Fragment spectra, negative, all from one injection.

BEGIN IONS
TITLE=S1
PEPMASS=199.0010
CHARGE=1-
78.959 100 O3P-
96.970 32 H2O4P-
116.929 11
126.057 7
180.891 9
END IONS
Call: Ion C4H8O7P-, likely [M-H]- of C4H9O7P; structure open. tR 6.1 min. CE 30.
Chance of each structure for C4H9O7P [M-H]-: Erythrose 4-phosphate, O=CC(O)C(O)COP(=O)(O)O, p=21% | not listed, p=79%

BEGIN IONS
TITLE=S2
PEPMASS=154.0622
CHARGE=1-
93.046 32 C5H5N2- loss of CH3NO2
112.052 9 C4H6N3O- loss of C2H2O
137.036 26 C6H5N2O2- loss of NH3
154.062 100 C6H8N3O2- precursor
END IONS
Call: The ion is C6H8N3O2-. Likely class: Carboxylic acids and derivatives. tR 5.6 min. CE 30.

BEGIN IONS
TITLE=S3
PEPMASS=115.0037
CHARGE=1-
71.014 100 C3H3O2- loss of CO2
97.931 26
99.926 23
109.844 13
115.003 60 C4H3O4- precursor
END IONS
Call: Ion C4H3O4-, likely [M-H]- of C4H4O4; structure open. tR 6.0 min. CE 10.
Chance of each structure for C4H4O4 [M-H]-: Fumaric acid, O=C(O)C=CC(=O)O, p=37% | 3-hydroxy-4-oxobut-2-enoic acid, O=CC(O)=CC(=O)O, p=7% | not listed, p=56%

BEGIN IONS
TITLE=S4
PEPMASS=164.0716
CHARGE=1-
72.009 17 C2H2NO2- loss of C7H8
147.045 37 C9H7O2- loss of NH3
164.071 100 C9H10NO2- precursor
END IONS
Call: [M-H]- of C9H11NO2: Phenylalanine, NC(Cc1ccccc1)C(=O)O, or an isomer much like it. Likely class: Carboxylic acids and derivatives. tR 6.0 min. CE 10.
Chance of each structure for C9H11NO2 [M-H]-: Phenylalanine, NC(Cc1ccccc1)C(=O)O, p=48% | not listed, p=52%

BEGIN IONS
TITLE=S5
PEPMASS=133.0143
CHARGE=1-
66.010 8
71.014 59 C3H3O2- loss of CH2O3
72.993 14 C2HO3- loss of C2H4O2
100.934 7
115.004 100 C4H3O4- loss of H2O
115.921 11
133.015 61 C4H5O5- precursor
END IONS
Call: The ion is C4H5O5-. tR 5.8 min. CE 40.

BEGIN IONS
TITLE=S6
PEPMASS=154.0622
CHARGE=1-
71.014 10 C3H3O2- loss of C3H5N3
72.010 9 C2H2NO2- loss of C4H6N2
93.046 30 C5H5N2- loss of CH3NO2
137.036 25 C6H5N2O2- loss of NH3
154.062 100 C6H8N3O2- precursor
END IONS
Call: The ion is C6H8N3O2-. Likely class: Carboxylic acids and derivatives. tR 5.5 min. CE 30.

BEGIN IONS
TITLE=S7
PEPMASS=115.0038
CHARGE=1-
71.014 100 C3H3O2- loss of CO2
99.926 69
115.004 91 C4H3O4- precursor
END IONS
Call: Ion C4H3O4-, likely [M-H]- of C4H4O4; structure open. tR 5.8 min. CE 10.
Chance of each structure for C4H4O4 [M-H]-: Fumaric acid, O=C(O)C=CC(=O)O, p=16% | 3-hydroxy-4-oxobut-2-enoic acid, O=CC(O)=CC(=O)O, p=3% | not listed, p=81%

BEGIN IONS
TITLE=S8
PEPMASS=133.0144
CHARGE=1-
66.010 16
71.014 59 C3H3O2- loss of CH2O3
72.993 14 C2HO3- loss of C2H4O2
115.004 100 C4H3O4- loss of H2O
133.015 77 C4H5O5- precursor
END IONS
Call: The ion is C4H5O5-. tR 5.8 min. CE 40.

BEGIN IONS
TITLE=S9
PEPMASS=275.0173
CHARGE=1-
78.959 46 O3P-
96.970 100 H2O4P-
99.009 7 C4H3O3-
129.020 8 C5H5O4-
177.040 11 C6H9O6- loss of H3PO4
194.901 12
201.071 20
202.079 46
203.087 43
257.007 7 C6H10O9P- loss of H2O
275.018 42 C6H12O10P- precursor
END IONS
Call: The ion is C6H12O10P-. Likely class: Organooxygen compounds. tR 5.7 min. CE 30.

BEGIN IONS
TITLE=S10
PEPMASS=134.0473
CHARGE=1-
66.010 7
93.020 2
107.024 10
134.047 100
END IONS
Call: The ion is C5H4N5-. tR 5.6 min. CE 10.

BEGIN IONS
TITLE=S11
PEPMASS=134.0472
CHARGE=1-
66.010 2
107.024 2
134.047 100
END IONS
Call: The ion is C5H4N5-. tR 5.7 min. CE 10.

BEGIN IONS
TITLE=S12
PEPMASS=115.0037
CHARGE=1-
71.014 100 C3H3O2- loss of CO2
76.998 23
99.926 46
115.004 52 C4H3O4- precursor
END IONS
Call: Ion C4H3O4-, likely [M-H]- of C4H4O4; structure open. tR 5.9 min. CE 10.
Chance of each structure for C4H4O4 [M-H]-: Fumaric acid, O=C(O)C=CC(=O)O, p=21% | 2-methyl-3-oxooxirane-2-carboxylic acid, CC1(C(=O)O)OC1=O, p=5% | 3-hydroxy-4-oxobut-2-enoic acid, O=CC(O)=CC(=O)O, p=5% | not listed, p=69%

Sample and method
Instrument: Thermo Orbitrap Exploris 120
Run type: pooled QC
Run details: chromatography: HILIC; Atlantis Premier BEH Z-HILIC Column (2.1 × 100 mm, 1.7 μm); material: Colon
Dataset: Metabolic Flux Analysis of Glycolysis and the Pentose Phosphate Pathway Using U-¹³C-Glucose Stable Isotope Tracing in WT type and TIGAR-knockout HIEC-6 cells
